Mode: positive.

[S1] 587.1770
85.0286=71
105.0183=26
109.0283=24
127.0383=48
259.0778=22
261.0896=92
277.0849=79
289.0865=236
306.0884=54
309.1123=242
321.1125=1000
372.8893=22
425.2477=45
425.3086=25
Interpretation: Ion formula C29H31O13+; adduct and structure open. Estimated probability 0.98. Observed at 5.1 min.
Fragment ions: 85.0286 = C4H5O2+; 127.0383 = C6H7O3+; 277.0849 = C18H13O3+; 289.0865 = C19H13O3+; 309.1123 = C19H17O4+; 321.1125 = C20H17O4+

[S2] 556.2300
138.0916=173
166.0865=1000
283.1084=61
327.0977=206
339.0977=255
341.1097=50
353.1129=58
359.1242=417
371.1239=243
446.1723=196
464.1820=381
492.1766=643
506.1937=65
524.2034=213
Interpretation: Likely formula C28H33N3O9 ([M+H]+, ion C28H34N3O9+). Class: Tetrapyrroles and derivatives. Estimated probability 0.95. Observed at 5.0 min.
Fragment ions: 138.0916 = C8H12NO+; 166.0865 = C9H12NO2+; 283.1084 = C16H15N2O3+; 327.0977 = C17H15N2O5+; 339.0977 = C18H15N2O5+; 353.1129 = C19H17N2O5+; 359.1242 = C18H19N2O6+ loss of C10H15NO3; 371.1239 = C19H19N2O6+ loss of C9H15NO3; 446.1723 = C25H24N3O5+ loss of C3H10O4; 464.1820 = C25H26N3O6+ loss of C3H8O3; 492.1766 = C26H26N3O7+ loss of C2H8O2; 506.1937 = C27H28N3O7+ loss of CH6O2; 524.2034 = C27H30N3O8+ loss of CH4O

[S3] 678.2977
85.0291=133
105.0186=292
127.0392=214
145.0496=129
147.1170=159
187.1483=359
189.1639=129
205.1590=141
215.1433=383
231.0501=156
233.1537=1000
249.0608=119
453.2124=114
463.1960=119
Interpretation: Likely formula C30H44O16 ([M+NH4]+, ion C30H48NO16+). Class: Prenol lipids. Estimated probability 0.99. Observed at 4.7 min.
Fragment ions: 85.0291 = C4H5O2+; 105.0186 = C3H5O4+; 127.0392 = C6H7O3+; 145.0496 = C6H9O4+; 147.1170 = C11H15+; 187.1483 = C14H19+; 189.1639 = C14H21+; 205.1590 = C14H21O+; 215.1433 = C15H19O+; 231.0501 = C9H11O7+; 233.1537 = C15H21O2+; 249.0608 = C9H13O8+; 453.2124 = C23H33O9+

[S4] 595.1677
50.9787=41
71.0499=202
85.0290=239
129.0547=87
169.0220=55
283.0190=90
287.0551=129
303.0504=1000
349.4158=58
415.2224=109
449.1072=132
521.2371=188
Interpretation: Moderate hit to Quercetin-3,7-O-alpha-L-dirhamnopyranoside, CC1OC(Oc2cc(O)c3c(=O)c(OC4OC(C)C(O)C(O)C4O)c(-c4ccc(O)c(O)c4)oc3c2)C(O)C(O)C1O; C27H30O15 as [M+H]+. The formula is firmer than the structure. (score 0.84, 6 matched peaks). Observed at 7.0 min.
Fragment ions: 71.0499 = C4H7O+; 85.0290 = C4H5O2+; 129.0547 = C6H9O3+; 287.0551 = C15H11O6+; 303.0504 = C15H11O7+; 449.1072 = C21H21O11+ loss of C6H10O4

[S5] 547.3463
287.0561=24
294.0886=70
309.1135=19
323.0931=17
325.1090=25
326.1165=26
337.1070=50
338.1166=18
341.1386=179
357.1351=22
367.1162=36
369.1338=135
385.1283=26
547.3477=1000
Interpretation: Not annotated. Observed at 5.3 min.

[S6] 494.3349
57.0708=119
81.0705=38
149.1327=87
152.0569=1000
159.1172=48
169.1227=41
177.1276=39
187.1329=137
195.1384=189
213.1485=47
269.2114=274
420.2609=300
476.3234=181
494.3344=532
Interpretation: Likely formula C25H43N5O5 ([M+H]+, ion C25H44N5O5+). Class: Imidazopyrimidines. Estimated probability 0.96. Observed at 7.3 min.
Fragment ions: 57.0708 = C4H9+; 149.1327 = C11H17+; 152.0569 = C5H6N5O+; 159.1172 = C12H15+; 169.1227 = C10H17O2+; 187.1329 = C10H19O3+; 195.1384 = C12H19O2+; 213.1485 = C12H21O3+; 269.2114 = C16H29O3+; 420.2609 = C21H34N5O4+ loss of C4H10O; 476.3234 = C25H42N5O4+ loss of H2O; 494.3344 = C25H44N5O5+ precursor

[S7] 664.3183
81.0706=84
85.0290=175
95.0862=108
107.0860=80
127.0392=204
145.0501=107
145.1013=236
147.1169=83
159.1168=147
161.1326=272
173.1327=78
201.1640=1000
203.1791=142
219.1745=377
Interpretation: Likely formula C30H46O15 ([M+NH4]+, ion C30H50NO15+). Class: Prenol lipids. Estimated probability 0.96. Observed at 5.1 min.
Fragment ions: 81.0706 = C6H9+; 85.0290 = C4H5O2+; 95.0862 = C7H11+; 107.0860 = C8H11+; 127.0392 = C6H7O3+; 145.0501 = C6H9O4+; 145.1013 = C11H13+; 147.1169 = C11H15+; 159.1168 = C12H15+; 161.1326 = C12H17+; 173.1327 = C13H17+; 201.1640 = C15H21+; 203.1791 = C15H23+; 219.1745 = C15H23O+

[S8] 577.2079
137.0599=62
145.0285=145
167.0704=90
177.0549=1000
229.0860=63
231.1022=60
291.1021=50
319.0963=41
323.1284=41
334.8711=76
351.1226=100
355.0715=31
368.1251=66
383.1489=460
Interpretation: Ion formula C32H33O10+; adduct and structure open. Estimated probability 0.90. Observed at 6.8 min.
Fragment ions: 137.0599 = C8H9O2+; 145.0285 = C9H5O2+; 167.0704 = C9H11O3+; 177.0549 = C10H9O3+; 229.0860 = C14H13O3+; 231.1022 = C14H15O3+; 291.1021 = C19H15O3+; 319.0963 = C20H15O4+; 323.1284 = C20H19O4+; 351.1226 = C21H19O5+; 383.1489 = C22H23O6+ loss of C10H10O4

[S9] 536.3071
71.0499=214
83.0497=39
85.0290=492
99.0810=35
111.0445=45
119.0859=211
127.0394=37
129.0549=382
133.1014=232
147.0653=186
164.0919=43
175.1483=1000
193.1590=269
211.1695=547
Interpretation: Likely formula C25H42O11 ([M+NH4]+, ion C25H46NO11+). Estimated probability 0.99. Observed at 4.6 min.
Fragment ions: 71.0499 = C4H7O+; 85.0290 = C4H5O2+; 111.0445 = C6H7O2+; 119.0859 = C9H11+; 129.0549 = C6H9O3+; 133.1014 = C10H13+; 147.0653 = C6H11O4+; 164.0919 = C6H14NO4+; 175.1483 = C13H19+; 193.1590 = C13H21O+; 211.1695 = C13H23O2+

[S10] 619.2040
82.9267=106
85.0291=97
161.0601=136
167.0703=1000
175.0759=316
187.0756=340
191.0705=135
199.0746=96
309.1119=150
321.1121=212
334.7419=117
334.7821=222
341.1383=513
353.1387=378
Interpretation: Ion formula C30H35O14+; adduct and structure open. Class: 2-arylbenzofuran flavonoids. Estimated probability 0.94. Observed at 6.7 min.
Fragment ions: 85.0291 = C4H5O2+; 161.0601 = C10H9O2+; 167.0703 = C9H11O3+; 175.0759 = C11H11O2+; 187.0756 = C12H11O2+; 191.0705 = C11H11O3+; 199.0746 = C13H11O2+; 309.1119 = C19H17O4+; 321.1121 = C20H17O4+; 341.1383 = C20H21O5+; 353.1387 = C21H21O5+

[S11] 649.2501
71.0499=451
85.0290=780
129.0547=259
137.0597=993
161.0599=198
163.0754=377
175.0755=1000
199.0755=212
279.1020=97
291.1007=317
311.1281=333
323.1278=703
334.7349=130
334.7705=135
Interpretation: Ion formula C32H41O14+; adduct and structure open. Estimated probability 1.00. Observed at 6.3 min.
Fragment ions: 71.0499 = C4H7O+; 85.0290 = C4H5O2+; 129.0547 = C6H9O3+; 137.0597 = C8H9O2+; 161.0599 = C10H9O2+; 163.0754 = C10H11O2+; 175.0755 = C11H11O2+; 199.0755 = C13H11O2+; 279.1020 = C18H15O3+; 291.1007 = C19H15O3+; 311.1281 = C19H19O4+; 323.1278 = C20H19O4+

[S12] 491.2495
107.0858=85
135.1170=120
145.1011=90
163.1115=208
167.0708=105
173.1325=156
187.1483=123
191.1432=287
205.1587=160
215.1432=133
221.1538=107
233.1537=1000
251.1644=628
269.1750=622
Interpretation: Ion formula C23H39O11+; adduct and structure open. Estimated probability 0.97. Observed at 4.7 min.
Fragment ions: 107.0858 = C8H11+; 135.1170 = C10H15+; 145.1011 = C11H13+; 163.1115 = C11H15O+; 167.0708 = C9H11O3+; 173.1325 = C13H17+; 187.1483 = C14H19+; 191.1432 = C13H19O+; 205.1587 = C14H21O+; 215.1432 = C15H19O+; 221.1538 = C14H21O2+; 233.1537 = C15H21O2+; 251.1644 = C15H23O3+; 269.1750 = C15H25O4+

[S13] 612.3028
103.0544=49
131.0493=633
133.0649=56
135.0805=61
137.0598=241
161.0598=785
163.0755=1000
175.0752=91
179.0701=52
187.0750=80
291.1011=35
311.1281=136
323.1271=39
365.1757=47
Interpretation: Likely formula C30H42O12 ([M+NH4]+, ion C30H46NO12+). Estimated probability 0.98. Observed at 6.0 min.
Fragment ions: 103.0544 = C8H7+; 131.0493 = C9H7O+; 133.0649 = C9H9O+; 135.0805 = C9H11O+; 137.0598 = C8H9O2+; 161.0598 = C10H9O2+; 163.0755 = C10H11O2+; 175.0752 = C11H11O2+; 179.0701 = C10H11O3+; 187.0750 = C12H11O2+; 311.1281 = C19H19O4+

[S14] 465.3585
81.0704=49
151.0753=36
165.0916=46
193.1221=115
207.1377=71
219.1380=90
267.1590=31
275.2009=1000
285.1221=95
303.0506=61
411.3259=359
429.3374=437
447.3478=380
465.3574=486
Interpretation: Tentative composition C28H49O5+. Estimated probability 0.83. Observed at 5.6 min.
Fragment ions: 81.0704 = C6H9+; 165.0916 = C10H13O2+; 193.1221 = C12H17O2+; 207.1377 = C13H19O2+; 219.1380 = C14H19O2+; 275.2009 = C18H27O2+ loss of C10H22O3; 411.3259 = C28H43O2+ loss of 3 H2O; 429.3374 = C28H45O3+ loss of 2 H2O; 447.3478 = C28H47O4+ loss of H2O; 465.3574 = C28H49O5+ precursor

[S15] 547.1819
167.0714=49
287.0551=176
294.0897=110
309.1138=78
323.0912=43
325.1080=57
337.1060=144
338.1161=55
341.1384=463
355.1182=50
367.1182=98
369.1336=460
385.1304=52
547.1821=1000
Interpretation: Tentative composition C27H31O12+. Estimated probability 0.78. Observed at 5.3 min.
Fragment ions: 167.0714 = C9H11O3+; 287.0551 = C15H11O6+; 294.0897 = C18H14O4+•; 309.1138 = C19H17O4+; 323.0912 = C19H15O5+; 325.1080 = C19H17O5+; 337.1060 = C20H17O5+; 338.1161 = C20H18O5+•; 341.1384 = C20H21O5+; 355.1182 = C20H19O6+ loss of C7H12O6; 367.1182 = C21H19O6+ loss of C6H12O6; 369.1336 = C21H21O6+ loss of C6H10O6; 385.1304 = C21H21O7+ loss of C6H10O5; 547.1821 = C27H31O12+ precursor

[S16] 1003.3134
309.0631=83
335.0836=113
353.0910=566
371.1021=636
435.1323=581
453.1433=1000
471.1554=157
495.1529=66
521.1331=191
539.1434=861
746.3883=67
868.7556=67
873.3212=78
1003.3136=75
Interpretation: Not annotated. Observed at 5.5 min.

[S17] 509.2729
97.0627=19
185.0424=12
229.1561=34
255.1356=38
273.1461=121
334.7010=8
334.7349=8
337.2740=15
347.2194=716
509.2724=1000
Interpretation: Likely formula C25H42O9 ([M+Na]+, ion C25H42NaO9+). Estimated probability 0.97. Observed at 6.1 min.
Fragment ions: 229.1561 = C14H22NaO+; 255.1356 = C15H20NaO2+; 273.1461 = C15H22NaO3+; 347.2194 = C19H32NaO4+ loss of C6H10O5; 509.2724 = C25H42NaO9+ precursor

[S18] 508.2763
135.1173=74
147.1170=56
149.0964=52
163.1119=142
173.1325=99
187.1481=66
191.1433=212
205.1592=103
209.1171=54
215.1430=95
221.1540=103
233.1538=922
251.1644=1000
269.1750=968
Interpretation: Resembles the [M+NH4]+ spectrum of Atractyloside A (CC(C)(OC1OC(CO)C(O)C(O)C1O)C1CCC(O)(CO)C2CC(=O)C(C)(O)C2C1, m/z 466.2647); the precursor differs by +C2H2O. Likely C23H38O11, observed as [M+NH4]+. The link is tentative. Observed at 4.7 min.
Fragment ions: 135.1173 = C10H15+; 147.1170 = C11H15+; 149.0964 = C10H13O+; 163.1119 = C11H15O+; 173.1325 = C13H17+; 187.1481 = C14H19+; 191.1433 = C13H19O+; 205.1592 = C14H21O+; 215.1430 = C15H19O+; 233.1538 = C15H21O2+; 251.1644 = C15H23O3+; 269.1750 = C15H25O4+

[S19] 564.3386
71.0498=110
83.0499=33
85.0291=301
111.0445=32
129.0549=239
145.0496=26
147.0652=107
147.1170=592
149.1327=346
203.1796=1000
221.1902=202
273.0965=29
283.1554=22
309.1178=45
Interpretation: Likely formula C27H46O11 ([M+NH4]+, ion C27H50NO11+). Estimated probability 0.99. Observed at 5.2 min.
Fragment ions: 71.0498 = C4H7O+; 85.0291 = C4H5O2+; 129.0549 = C6H9O3+; 147.0652 = C6H11O4+; 147.1170 = C11H15+; 149.1327 = C11H17+; 203.1796 = C15H23+; 221.1902 = C15H25O+; 309.1178 = C12H21O9+

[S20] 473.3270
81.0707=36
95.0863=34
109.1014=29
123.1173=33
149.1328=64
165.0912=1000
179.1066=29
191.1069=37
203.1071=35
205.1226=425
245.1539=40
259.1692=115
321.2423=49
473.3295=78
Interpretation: Ion formula C29H45O5+; adduct and structure open. Estimated probability 0.94. Observed at 5.2 min.
Fragment ions: 149.1328 = C11H17+; 165.0912 = C10H13O2+; 205.1226 = C13H17O2+; 245.1539 = C16H21O2+; 259.1692 = C17H23O2+; 321.2423 = C20H33O3+ loss of C9H12O2; 473.3295 = C29H45O5+ precursor

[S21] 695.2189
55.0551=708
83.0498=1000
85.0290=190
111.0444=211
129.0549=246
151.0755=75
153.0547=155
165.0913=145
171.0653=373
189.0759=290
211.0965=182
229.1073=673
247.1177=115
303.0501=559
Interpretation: Likely formula C32H38O17 ([M+H]+, ion C32H39O17+). Class: Flavonoids. Estimated probability 0.96. Observed at 4.8 min.
Fragment ions: 55.0551 = C4H7+; 83.0498 = C5H7O+; 85.0290 = C4H5O2+; 111.0444 = C6H7O2+; 129.0549 = C6H9O3+; 151.0755 = C9H11O2+; 153.0547 = C8H9O3+; 165.0913 = C10H13O2+; 171.0653 = C8H11O4+; 189.0759 = C8H13O5+; 211.0965 = C11H15O4+; 229.1073 = C11H17O5+; 247.1177 = C11H19O6+; 303.0501 = C15H11O7+

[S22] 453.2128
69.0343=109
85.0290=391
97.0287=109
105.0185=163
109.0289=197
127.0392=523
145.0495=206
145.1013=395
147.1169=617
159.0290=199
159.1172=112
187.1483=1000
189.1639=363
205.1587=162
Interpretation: Ion formula C23H33O9+; adduct and structure open. Estimated probability 0.93. Observed at 5.5 min.
Fragment ions: 69.0343 = C4H5O+; 85.0290 = C4H5O2+; 97.0287 = C5H5O2+; 105.0185 = C3H5O4+; 109.0289 = C6H5O2+; 127.0392 = C6H7O3+; 145.0495 = C6H9O4+; 145.1013 = C11H13+; 147.1169 = C11H15+; 159.0290 = C6H7O5+; 159.1172 = C12H15+; 187.1483 = C14H19+; 189.1639 = C14H21+; 205.1587 = C14H21O+

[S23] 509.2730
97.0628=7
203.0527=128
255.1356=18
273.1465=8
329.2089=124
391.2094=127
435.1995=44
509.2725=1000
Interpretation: Likely formula C25H42O9 ([M+Na]+, ion C25H42NaO9+). Estimated probability 0.99. Observed at 6.6 min.
Fragment ions: 97.0628 = C4H10NaO+; 203.0527 = C6H12NaO6+; 255.1356 = C15H20NaO2+; 273.1465 = C15H22NaO3+; 329.2089 = C19H30NaO3+ loss of C6H12O6; 391.2094 = C20H32NaO6+ loss of C5H10O3; 435.1995 = C21H32NaO8+ loss of C4H10O; 509.2725 = C25H42NaO9+ precursor

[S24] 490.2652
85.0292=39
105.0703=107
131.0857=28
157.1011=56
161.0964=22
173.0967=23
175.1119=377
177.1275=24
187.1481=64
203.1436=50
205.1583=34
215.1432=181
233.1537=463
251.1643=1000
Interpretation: Likely formula C23H36O10 ([M+NH4]+, ion C23H40NO10+). Estimated probability 0.98. Observed at 4.9 min.
Fragment ions: 105.0703 = C8H9+; 157.1011 = C12H13+; 175.1119 = C12H15O+; 187.1481 = C14H19+; 203.1436 = C14H19O+; 215.1432 = C15H19O+; 233.1537 = C15H21O2+; 251.1643 = C15H23O3+

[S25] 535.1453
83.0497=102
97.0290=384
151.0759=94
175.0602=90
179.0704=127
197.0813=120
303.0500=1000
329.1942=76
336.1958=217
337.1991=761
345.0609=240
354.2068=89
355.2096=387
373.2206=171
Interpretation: Ion formula C25H27O13+; adduct and structure open. Class: Flavonoids. Estimated probability 0.97. Observed at 5.4 min.
Fragment ions: 83.0497 = C5H7O+; 97.0290 = C5H5O2+; 151.0759 = C9H11O2+; 175.0602 = C7H11O5+; 179.0704 = C10H11O3+; 197.0813 = C10H13O4+; 303.0500 = C15H11O7+; 345.0609 = C17H13O8+ loss of C8H14O5

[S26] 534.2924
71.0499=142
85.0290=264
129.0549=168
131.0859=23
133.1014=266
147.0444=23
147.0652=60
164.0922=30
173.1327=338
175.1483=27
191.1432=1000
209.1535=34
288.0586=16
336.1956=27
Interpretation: Likely formula C25H40O11 ([M+NH4]+, ion C25H44NO11+). Estimated probability 0.98. Observed at 4.7 min.
Fragment ions: 71.0499 = C4H7O+; 85.0290 = C4H5O2+; 129.0549 = C6H9O3+; 133.1014 = C10H13+; 147.0652 = C6H11O4+; 173.1327 = C13H17+; 191.1432 = C13H19O+

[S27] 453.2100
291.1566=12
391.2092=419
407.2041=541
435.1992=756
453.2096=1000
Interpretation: Likely formula C21H34O9 ([M+Na]+, ion C21H34NaO9+). Estimated probability 0.96. Observed at 4.8 min.
Fragment ions: 391.2092 = C20H32NaO6+ loss of CH2O3; 407.2041 = C20H32NaO7+ loss of CH2O2; 435.1992 = C21H32NaO8+ loss of H2O; 453.2096 = C21H34NaO9+ precursor

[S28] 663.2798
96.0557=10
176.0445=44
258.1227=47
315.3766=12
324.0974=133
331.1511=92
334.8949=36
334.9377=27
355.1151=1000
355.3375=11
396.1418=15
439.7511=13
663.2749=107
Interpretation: Unassigned. Observed at 7.0 min.

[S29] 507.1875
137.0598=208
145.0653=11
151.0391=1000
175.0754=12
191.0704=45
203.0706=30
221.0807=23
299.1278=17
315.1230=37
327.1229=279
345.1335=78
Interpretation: Ion formula C25H31O11+; adduct and structure open. Estimated probability 1.00. Observed at 5.6 min.
Fragment ions: 137.0598 = C8H9O2+; 151.0391 = C8H7O3+; 191.0704 = C11H11O3+; 327.1229 = C19H19O5+ loss of C6H12O6; 345.1335 = C19H21O6+ loss of C6H10O5

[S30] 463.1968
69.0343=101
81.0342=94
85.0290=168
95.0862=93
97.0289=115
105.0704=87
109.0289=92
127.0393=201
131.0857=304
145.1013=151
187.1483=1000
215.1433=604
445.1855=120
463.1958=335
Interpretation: Ion formula C24H31O9+; adduct and structure open. Class: Prenol lipids. Estimated probability 0.98. Observed at 5.3 min.
Fragment ions: 69.0343 = C4H5O+; 81.0342 = C5H5O+; 85.0290 = C4H5O2+; 95.0862 = C7H11+; 97.0289 = C5H5O2+; 105.0704 = C8H9+; 109.0289 = C6H5O2+; 127.0393 = C6H7O3+; 131.0857 = C10H11+; 145.1013 = C11H13+; 187.1483 = C14H19+; 215.1433 = C15H19O+; 445.1855 = C24H29O8+ loss of H2O; 463.1958 = C24H31O9+ precursor

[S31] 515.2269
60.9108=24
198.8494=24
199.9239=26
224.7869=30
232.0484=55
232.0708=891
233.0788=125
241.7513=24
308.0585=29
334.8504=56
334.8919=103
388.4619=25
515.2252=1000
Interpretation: No annotation. Observed at 6.9 min.

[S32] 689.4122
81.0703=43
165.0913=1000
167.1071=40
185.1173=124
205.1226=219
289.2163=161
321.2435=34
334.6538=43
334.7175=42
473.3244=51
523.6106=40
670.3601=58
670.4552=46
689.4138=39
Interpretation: No annotation. Observed at 5.2 min.

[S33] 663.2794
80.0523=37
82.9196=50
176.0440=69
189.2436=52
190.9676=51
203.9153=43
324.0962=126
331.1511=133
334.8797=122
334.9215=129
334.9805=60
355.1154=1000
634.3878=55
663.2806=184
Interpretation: Unassigned. Observed at 7.1 min.

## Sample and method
Sample origin: Arnoglossum plantagineum
Acquired on: Orbitrap Fusion
Setting: botanical garden, adult live plants
Material: leaf
Study: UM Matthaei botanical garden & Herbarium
Tags: Plant peptides
